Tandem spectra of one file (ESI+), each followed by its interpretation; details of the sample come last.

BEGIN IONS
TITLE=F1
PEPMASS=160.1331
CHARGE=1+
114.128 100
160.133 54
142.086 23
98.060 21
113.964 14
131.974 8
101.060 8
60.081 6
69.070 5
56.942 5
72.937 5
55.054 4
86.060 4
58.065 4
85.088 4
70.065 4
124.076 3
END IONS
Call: Ion formula C8H18NO2+; adduct and structure open. Likely class: Carboxylic acids and derivatives. RT = 1.2 min.
Peaks: 160.133 C8H18NO2+ (precursor) | 114.128 C7H16N+ | 101.060 C5H9O2+ | 98.060 C5H8NO+ | 86.060 C4H8NO+ | 69.070 C5H9+ | 60.081 C3H10N+ | 55.054 C4H7+

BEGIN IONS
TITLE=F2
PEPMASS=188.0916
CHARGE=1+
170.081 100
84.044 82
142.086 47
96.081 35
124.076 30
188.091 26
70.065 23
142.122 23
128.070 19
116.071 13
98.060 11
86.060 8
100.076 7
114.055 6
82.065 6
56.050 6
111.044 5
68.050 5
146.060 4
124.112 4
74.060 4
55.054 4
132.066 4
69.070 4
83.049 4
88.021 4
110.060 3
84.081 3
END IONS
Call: Likely formula C8H13NO4 ([M+H]+, ion C8H14NO4+). RT = 1.2 min.
Peaks: 188.091 C8H14NO4+ (precursor) | 170.081 C8H12NO3+ | 142.086 C7H12NO2+ | 132.066 C5H10NO3+ | 128.070 C6H10NO2+ | 124.076 C7H10NO+ | 116.071 C5H10NO2+ | 114.055 C5H8NO2+ | 111.044 C6H7O2+ | 100.076 C5H10NO+ | 98.060 C5H8NO+ | 96.081 C6H10N+ | 86.060 C4H8NO+ | 84.044 C4H6NO+ | 82.065 C5H8N+ | 74.060 C3H8NO+ | 70.065 C4H8N+ | 68.050 C4H6N+ | 56.050 C3H6N+ | 55.054 C4H7+

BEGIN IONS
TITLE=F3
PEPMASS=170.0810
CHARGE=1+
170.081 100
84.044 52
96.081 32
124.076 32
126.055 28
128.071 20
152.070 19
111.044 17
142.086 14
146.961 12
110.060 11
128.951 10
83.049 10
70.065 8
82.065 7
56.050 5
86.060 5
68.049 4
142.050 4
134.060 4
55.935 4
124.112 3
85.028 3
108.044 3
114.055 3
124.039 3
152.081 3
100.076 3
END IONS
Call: Ion formula C8H12NO3+; adduct and structure open. Possibly formed in the source. RT = 1.1 min.
Peaks: 170.081 C8H12NO3+ (precursor) | 152.070 C8H10NO2+ | 142.086 C7H12NO2+ | 142.050 C6H8NO3+ | 134.060 C8H8NO+ | 128.071 C6H10NO2+ | 126.055 C6H8NO2+ | 124.076 C7H10NO+ | 124.039 C6H6NO2+ | 114.055 C5H8NO2+ | 111.044 C6H7O2+ | 110.060 C6H8NO+ | 108.044 C6H6NO+ | 100.076 C5H10NO+ | 96.081 C6H10N+ | 86.060 C4H8NO+ | 85.028 C4H5O2+ | 84.044 C4H6NO+ | 83.049 C5H7O+ | 82.065 C5H8N+ | 70.065 C4H8N+ | 68.049 C4H6N+ | 56.050 C3H6N+

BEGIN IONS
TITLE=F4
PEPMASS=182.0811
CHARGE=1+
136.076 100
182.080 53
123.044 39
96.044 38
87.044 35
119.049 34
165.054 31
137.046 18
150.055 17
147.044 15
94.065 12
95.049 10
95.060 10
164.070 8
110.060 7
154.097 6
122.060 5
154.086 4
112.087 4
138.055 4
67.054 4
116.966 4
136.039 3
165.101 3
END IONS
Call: Tentative: Tyrosine (C9H11NO3, [M+H]+), NC(Cc1ccc(O)cc1)C(=O)O, or a close isomer. (Organic acids and derivatives > Carboxylic acids and derivatives). RT = 1.2 min.
Peaks: 182.080 C9H12NO3+ (precursor) | 165.054 C9H9O3+ | 147.044 C9H7O2+ | 136.076 C8H10NO+ | 123.044 C7H7O2+ | 119.049 C8H7O+ | 95.049 C6H7O+

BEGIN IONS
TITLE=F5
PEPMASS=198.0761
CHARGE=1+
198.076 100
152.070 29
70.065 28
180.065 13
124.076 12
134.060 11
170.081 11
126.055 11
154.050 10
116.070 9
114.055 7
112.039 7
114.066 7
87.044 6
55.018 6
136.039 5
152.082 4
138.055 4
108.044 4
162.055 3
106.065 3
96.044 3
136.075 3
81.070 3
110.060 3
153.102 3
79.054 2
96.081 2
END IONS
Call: Ion formula C9H12NO4+; adduct and structure open. RT = 1.1 min.
Peaks: 198.076 C9H12NO4+ (precursor) | 180.065 C9H10NO3+ | 170.081 C8H12NO3+ | 162.055 C9H8NO2+ | 154.050 C7H8NO3+ | 152.070 C8H10NO2+ | 138.055 C7H8NO2+ | 136.075 C8H10NO+ | 136.039 C7H6NO2+ | 134.060 C8H8NO+ | 126.055 C6H8NO2+ | 124.076 C7H10NO+ | 116.070 C5H10NO2+ | 114.055 C5H8NO2+ | 112.039 C5H6NO2+ | 110.060 C6H8NO+ | 108.044 C6H6NO+ | 106.065 C7H8N+ | 96.081 C6H10N+ | 96.044 C5H6NO+ | 87.044 C4H7O2+ | 81.070 C6H9+ | 79.054 C6H7+ | 70.065 C4H8N+ | 55.018 C3H3O+

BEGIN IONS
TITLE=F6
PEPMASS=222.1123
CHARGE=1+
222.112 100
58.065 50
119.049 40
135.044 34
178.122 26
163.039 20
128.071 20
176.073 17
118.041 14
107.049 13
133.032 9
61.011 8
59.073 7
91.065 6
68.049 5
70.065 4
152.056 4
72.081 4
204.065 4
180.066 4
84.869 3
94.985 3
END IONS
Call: Ion formula C12H16NO3+; adduct and structure open. RT = 1.2 min.
Peaks: 222.112 C12H16NO3+ (precursor) | 178.122 C11H16NO+ | 163.039 C9H7O3+ | 135.044 C8H7O2+ | 128.071 C6H10NO2+ | 119.049 C8H7O+ | 118.041 C8H6O+• | 107.049 C7H7O+ | 72.081 C4H10N+ | 70.065 C4H8N+ | 68.049 C4H6N+ | 58.065 C3H8N+

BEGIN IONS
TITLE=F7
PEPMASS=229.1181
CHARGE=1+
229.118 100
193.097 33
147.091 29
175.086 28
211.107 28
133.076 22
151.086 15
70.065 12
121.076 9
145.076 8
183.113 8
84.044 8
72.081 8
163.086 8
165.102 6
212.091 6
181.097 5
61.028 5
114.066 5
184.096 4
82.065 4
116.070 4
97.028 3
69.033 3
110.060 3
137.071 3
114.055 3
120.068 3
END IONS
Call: Likely formula C10H16N2O4 ([M+H]+, ion C10H17N2O4+). Likely class: Diazines. RT = 1.1 min.
Peaks: 229.118 C10H17N2O4+ (precursor) | 212.091 C10H14NO4+ | 211.107 C10H15N2O3+ | 193.097 C10H13N2O2+ | 184.096 C9H14NO3+ | 183.113 C9H15N2O2+ | 181.097 C9H13N2O2+ | 175.086 C10H11N2O+ | 165.102 C9H13N2O+ | 163.086 C9H11N2O+ | 151.086 C8H11N2O+ | 147.091 C9H11N2+ | 145.076 C9H9N2+ | 137.071 C7H9N2O+ | 133.076 C8H9N2+ | 121.076 C7H9N2+ | 116.070 C5H10NO2+ | 114.055 C5H8NO2+ | 110.060 C6H8NO+ | 97.028 C5H5O2+ | 84.044 C4H6NO+ | 82.065 C5H8N+ | 72.081 C4H10N+ | 70.065 C4H8N+ | 69.033 C4H5O+ | 61.028 C2H5O2+
Chance of each structure for C10H16N2O4 [M+H]+: 7% 1-(5,6-dimethylpyrazin-2-yl)butane-1,2,3,4-tetrol, Cc1ncc(C(O)C(O)C(O)CO)nc1C | 3% OCC(O)Cc1cnc(CC(O)CO)cn1 (in silico) | 90% not listed

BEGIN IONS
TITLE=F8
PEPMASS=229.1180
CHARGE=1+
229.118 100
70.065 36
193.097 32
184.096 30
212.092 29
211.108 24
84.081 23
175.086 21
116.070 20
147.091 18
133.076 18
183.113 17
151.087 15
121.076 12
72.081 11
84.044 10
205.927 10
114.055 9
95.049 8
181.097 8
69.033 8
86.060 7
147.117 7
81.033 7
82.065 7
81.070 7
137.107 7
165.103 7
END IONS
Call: Ion formula C10H17N2O4+; adduct and structure open. RT = 1.2 min.
Peaks: 229.118 C10H17N2O4+ (precursor) | 212.092 C10H14NO4+ | 211.108 C10H15N2O3+ | 193.097 C10H13N2O2+ | 184.096 C9H14NO3+ | 183.113 C9H15N2O2+ | 181.097 C9H13N2O2+ | 175.086 C10H11N2O+ | 165.103 C9H13N2O+ | 151.087 C8H11N2O+ | 147.091 C9H11N2+ | 137.107 C8H13N2+ | 133.076 C8H9N2+ | 121.076 C7H9N2+ | 116.070 C5H10NO2+ | 114.055 C5H8NO2+ | 95.049 C6H7O+ | 86.060 C4H8NO+ | 84.081 C5H10N+ | 84.044 C4H6NO+ | 82.065 C5H8N+ | 81.070 C6H9+ | 81.033 C5H5O+ | 72.081 C4H10N+ | 70.065 C4H8N+ | 69.033 C4H5O+

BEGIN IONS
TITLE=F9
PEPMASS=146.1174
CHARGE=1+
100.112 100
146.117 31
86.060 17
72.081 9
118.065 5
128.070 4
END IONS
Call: Ion formula C7H16NO2+; adduct and structure open. Likely class: Carboxylic acids and derivatives. RT = 1.2 min.
Peaks: 146.117 C7H16NO2+ (precursor) | 100.112 C6H14N+ | 86.060 C4H8NO+ | 72.081 C4H10N+

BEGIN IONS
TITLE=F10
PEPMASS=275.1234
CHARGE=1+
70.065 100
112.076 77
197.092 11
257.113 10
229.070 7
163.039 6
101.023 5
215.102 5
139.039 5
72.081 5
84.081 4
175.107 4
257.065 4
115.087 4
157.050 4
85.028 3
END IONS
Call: Likely formula C11H18N2O6 ([M+H]+, ion C11H19N2O6+). Likely class: Carboxylic acids and derivatives. RT = 1.2 min.
Peaks: 257.113 C11H17N2O5+ | 229.070 C10H13O6+ | 215.102 C9H15N2O4+ | 197.092 C9H13N2O3+ | 163.039 C9H7O3+ | 139.039 C7H7O3+ | 112.076 C6H10NO+ | 101.023 C4H5O3+ | 72.081 C4H10N+ | 70.065 C4H8N+
Chance of each structure for C11H18N2O6 [M+H]+: 19% CC(=O)NCCCC(NC(=O)CCC(=O)O)C(=O)O (in silico) | 5% CC(=O)NC(CCCNC(=O)CCC(=O)O)C(=O)O (in silico) | 76% not listed

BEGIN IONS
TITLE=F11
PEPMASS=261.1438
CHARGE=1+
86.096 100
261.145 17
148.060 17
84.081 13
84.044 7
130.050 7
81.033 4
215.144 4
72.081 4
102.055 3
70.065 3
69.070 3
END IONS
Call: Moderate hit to Leu-Glu, CC(C)CC(N)C(=O)NC(CCC(=O)O)C(=O)O; C11H20N2O5 as [M+H]+. The formula is firmer than the structure. (Organic acids and derivatives / Carboxylic acids and derivatives). RT = 1.1 min.
Peaks: 261.145 C11H21N2O5+ (precursor) | 148.060 C5H10NO4+ | 130.050 C5H8NO3+ | 102.055 C4H8NO2+ | 86.096 C5H12N+ | 84.081 C5H10N+ | 84.044 C4H6NO+ | 72.081 C4H10N+ | 70.065 C4H8N+ | 69.070 C5H9+

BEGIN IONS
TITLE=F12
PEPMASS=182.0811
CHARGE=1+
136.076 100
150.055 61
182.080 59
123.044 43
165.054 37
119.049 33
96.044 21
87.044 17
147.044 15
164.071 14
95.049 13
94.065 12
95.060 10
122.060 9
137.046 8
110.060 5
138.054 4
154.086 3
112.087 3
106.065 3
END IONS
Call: Ion formula C9H12NO3+; adduct and structure open. Likely class: Carboxylic acids and derivatives. RT = 1.1 min.
Peaks: 182.080 C9H12NO3+ (precursor) | 165.054 C9H9O3+ | 164.071 C9H10NO2+ | 150.055 C8H8NO2+ | 147.044 C9H7O2+ | 138.054 C7H8NO2+ | 136.076 C8H10NO+ | 123.044 C7H7O2+ | 122.060 C7H8NO+ | 119.049 C8H7O+ | 110.060 C6H8NO+ | 96.044 C5H6NO+ | 95.049 C6H7O+ | 94.065 C6H8N+ | 87.044 C4H7O2+

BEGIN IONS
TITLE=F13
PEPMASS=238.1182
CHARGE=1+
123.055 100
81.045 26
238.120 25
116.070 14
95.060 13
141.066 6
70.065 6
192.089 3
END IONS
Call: Likely formula C11H15N3O3 ([M+H]+, ion C11H16N3O3+). Likely class: Carboxylic acids and derivatives. RT = 1.2 min.
Peaks: 238.120 C11H16N3O3+ (precursor) | 141.066 C6H9N2O2+ | 123.055 C6H7N2O+ | 116.070 C5H10NO2+ | 95.060 C5H7N2+ | 81.045 C4H5N2+ | 70.065 C4H8N+
Chance of each structure for C11H15N3O3 [M+H]+: 21% O=C(O)C1CCCN1C(=O)CCc1c[nH]cn1 (in silico) | 79% not listed

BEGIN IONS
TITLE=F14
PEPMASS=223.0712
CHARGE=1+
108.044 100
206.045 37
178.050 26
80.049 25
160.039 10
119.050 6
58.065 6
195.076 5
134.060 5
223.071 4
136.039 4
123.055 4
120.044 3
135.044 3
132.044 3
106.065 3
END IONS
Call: Ion formula probably C10H11N2O4+. RT = 1.2 min.
Peaks: 223.071 C10H11N2O4+ (precursor) | 206.045 C10H8NO4+ | 195.076 C9H11N2O3+ | 178.050 C9H8NO3+ | 160.039 C9H6NO2+ | 136.039 C7H6NO2+ | 134.060 C8H8NO+ | 123.055 C6H7N2O+ | 119.050 C8H7O+ | 108.044 C6H6NO+ | 80.049 C5H6N+

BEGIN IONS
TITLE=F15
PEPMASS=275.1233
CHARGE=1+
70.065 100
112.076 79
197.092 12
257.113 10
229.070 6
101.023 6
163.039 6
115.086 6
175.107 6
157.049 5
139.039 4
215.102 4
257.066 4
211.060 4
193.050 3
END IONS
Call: Likely formula C11H18N2O6 ([M+H]+, ion C11H19N2O6+). Likely class: Carboxylic acids and derivatives. RT = 1.1 min.
Peaks: 257.113 C11H17N2O5+ | 229.070 C10H13O6+ | 215.102 C9H15N2O4+ | 197.092 C9H13N2O3+ | 175.107 C7H15N2O3+ | 163.039 C9H7O3+ | 157.049 C7H9O4+ | 139.039 C7H7O3+ | 115.086 C5H11N2O+ | 112.076 C6H10NO+ | 101.023 C4H5O3+ | 70.065 C4H8N+
Chance of each structure for C11H18N2O6 [M+H]+: 19% CC(=O)NCCCC(NC(=O)CCC(=O)O)C(=O)O (in silico) | 5% CC(=O)NC(CCCNC(=O)CCC(=O)O)C(=O)O (in silico) | 76% not listed

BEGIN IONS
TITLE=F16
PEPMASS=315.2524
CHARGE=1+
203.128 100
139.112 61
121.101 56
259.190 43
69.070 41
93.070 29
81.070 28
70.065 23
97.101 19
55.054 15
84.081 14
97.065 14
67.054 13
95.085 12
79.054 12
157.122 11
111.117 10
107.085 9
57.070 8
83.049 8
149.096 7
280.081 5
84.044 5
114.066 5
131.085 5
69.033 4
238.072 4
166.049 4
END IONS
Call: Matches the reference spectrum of Dibutyl sebacate. Formula C18H34O4, ion [M+H]+, structure O=C(CCCCCCCCC(=O)OCCCC)OCCCC. Isomers are not excluded. Belongs to Lipids and lipid-like molecules > Fatty Acyls. RT = 1.1 min.
Peaks: 259.190 C14H27O4+ (piece *OC(=O)CCCCCCCCC(=O)OCCCC) | 203.128 C10H19O4+ | 157.122 C9H17O2+ (piece *CCCCC(=O)OCCCC) | 149.096 C10H13O+ | 139.112 C9H15O+ | 131.085 C10H11+ | 121.101 C9H13+ | 111.117 C8H15+ | 107.085 C8H11+ | 97.101 C7H13+ | 97.065 C6H9O+ | 95.085 C7H11+ | 93.070 C7H9+ | 83.049 C5H7O+ | 81.070 C6H9+ | 79.054 C6H7+ | 69.070 C5H9+ | 67.054 C5H7+ | 57.070 C4H9+ (piece *CCCC) | 55.054 C4H7+

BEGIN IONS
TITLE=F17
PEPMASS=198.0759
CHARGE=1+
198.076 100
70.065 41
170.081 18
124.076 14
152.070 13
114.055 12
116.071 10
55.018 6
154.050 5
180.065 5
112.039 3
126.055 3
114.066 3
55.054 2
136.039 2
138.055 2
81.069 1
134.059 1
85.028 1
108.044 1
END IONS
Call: Ion formula C9H12NO4+; adduct and structure open. RT = 1.2 min.
Peaks: 198.076 C9H12NO4+ (precursor) | 180.065 C9H10NO3+ | 170.081 C8H12NO3+ | 154.050 C7H8NO3+ | 152.070 C8H10NO2+ | 136.039 C7H6NO2+ | 126.055 C6H8NO2+ | 124.076 C7H10NO+ | 116.071 C5H10NO2+ | 114.055 C5H8NO2+ | 112.039 C5H6NO2+ | 70.065 C4H8N+ | 55.054 C4H7+ | 55.018 C3H3O+

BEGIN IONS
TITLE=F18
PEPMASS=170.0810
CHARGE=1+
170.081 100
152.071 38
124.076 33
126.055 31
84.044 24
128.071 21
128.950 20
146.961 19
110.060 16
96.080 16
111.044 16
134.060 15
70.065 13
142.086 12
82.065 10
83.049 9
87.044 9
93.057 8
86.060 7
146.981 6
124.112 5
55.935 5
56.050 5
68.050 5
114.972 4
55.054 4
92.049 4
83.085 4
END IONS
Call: Ion formula C8H12NO3+; adduct and structure open. Possibly formed in the source. RT = 1.2 min.
Peaks: 170.081 C8H12NO3+ (precursor) | 152.071 C8H10NO2+ | 142.086 C7H12NO2+ | 134.060 C8H8NO+ | 128.071 C6H10NO2+ | 126.055 C6H8NO2+ | 124.076 C7H10NO+ | 111.044 C6H7O2+ | 110.060 C6H8NO+ | 96.080 C6H10N+ | 93.057 C6H7N+• | 92.049 C6H6N+ | 87.044 C4H7O2+ | 86.060 C4H8NO+ | 84.044 C4H6NO+ | 83.085 C6H11+ | 83.049 C5H7O+ | 82.065 C5H8N+ | 70.065 C4H8N+ | 68.050 C4H6N+ | 56.050 C3H6N+ | 55.054 C4H7+

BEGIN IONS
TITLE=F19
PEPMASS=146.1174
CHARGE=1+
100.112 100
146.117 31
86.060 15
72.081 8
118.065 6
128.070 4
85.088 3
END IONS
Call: Ion formula C7H16NO2+; adduct and structure open. Likely class: Carboxylic acids and derivatives. RT = 1.2 min.
Peaks: 146.117 C7H16NO2+ (precursor) | 100.112 C6H14N+ | 86.060 C4H8NO+ | 72.081 C4H10N+

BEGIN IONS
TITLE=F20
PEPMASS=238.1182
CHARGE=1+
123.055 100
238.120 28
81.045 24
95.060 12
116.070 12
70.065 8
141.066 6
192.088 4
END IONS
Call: Likely formula C11H15N3O3 ([M+H]+, ion C11H16N3O3+). Likely class: Carboxylic acids and derivatives. RT = 1.2 min.
Peaks: 238.120 C11H16N3O3+ (precursor) | 141.066 C6H9N2O2+ | 123.055 C6H7N2O+ | 116.070 C5H10NO2+ | 95.060 C5H7N2+ | 81.045 C4H5N2+ | 70.065 C4H8N+
Chance of each structure for C11H15N3O3 [M+H]+: 21% O=C(O)C1CCCN1C(=O)CCc1c[nH]cn1 (in silico) | 79% not listed

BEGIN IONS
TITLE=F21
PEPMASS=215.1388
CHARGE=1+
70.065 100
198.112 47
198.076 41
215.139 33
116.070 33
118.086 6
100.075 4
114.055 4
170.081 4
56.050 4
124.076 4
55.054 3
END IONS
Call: Likely formula C10H18N2O3 ([M+H]+, ion C10H19N2O3+). Likely class: Carboxylic acids and derivatives. RT = 1.1 min.
Peaks: 215.139 C10H19N2O3+ (precursor) | 198.112 C10H16NO3+ | 170.081 C8H12NO3+ | 118.086 C5H12NO2+ | 116.070 C5H10NO2+ | 114.055 C5H8NO2+ | 100.075 C5H10NO+ | 70.065 C4H8N+
Chance of each structure for C10H18N2O3 [M+H]+: 19% 1-(5-aminopentanoyl)pyrrolidine-2-carboxylic acid, NCCCCC(=O)N1CCCC1C(=O)O (in silico) | 81% not listed

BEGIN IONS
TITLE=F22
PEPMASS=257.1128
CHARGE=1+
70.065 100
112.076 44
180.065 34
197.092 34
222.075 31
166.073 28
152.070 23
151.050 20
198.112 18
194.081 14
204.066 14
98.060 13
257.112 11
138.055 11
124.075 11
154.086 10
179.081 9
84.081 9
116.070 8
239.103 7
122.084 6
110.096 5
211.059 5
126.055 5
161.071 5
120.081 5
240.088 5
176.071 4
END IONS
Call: Ion formula C11H17N2O5+; adduct and structure open. Likely class: Carboxylic acids and derivatives. RT = 1.2 min.
Peaks: 257.112 C11H17N2O5+ (precursor) | 239.103 C11H15N2O4+ | 222.075 C11H12NO4+ | 204.066 C11H10NO3+ | 198.112 C10H16NO3+ | 197.092 C9H13N2O3+ | 194.081 C10H12NO3+ | 180.065 C9H10NO3+ | 179.081 C9H11N2O2+ | 176.071 C10H10NO2+ | 166.073 C8H10N2O2+• | 161.071 C9H9N2O+ | 154.086 C8H12NO2+ | 152.070 C8H10NO2+ | 151.050 C7H7N2O2+ | 138.055 C7H8NO2+ | 126.055 C6H8NO2+ | 124.075 C7H10NO+ | 120.081 C8H10N+ | 116.070 C5H10NO2+ | 112.076 C6H10NO+ | 110.096 C7H12N+ | 98.060 C5H8NO+ | 84.081 C5H10N+ | 70.065 C4H8N+

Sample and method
Organism or sample type: Mus musculus
Acquired on: Q Exactive
Preparation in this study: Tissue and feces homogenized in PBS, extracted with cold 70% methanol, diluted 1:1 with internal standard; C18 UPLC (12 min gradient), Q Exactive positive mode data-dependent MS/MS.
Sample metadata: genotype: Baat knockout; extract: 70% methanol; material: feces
Project: BAAT knockout mouse metabolome
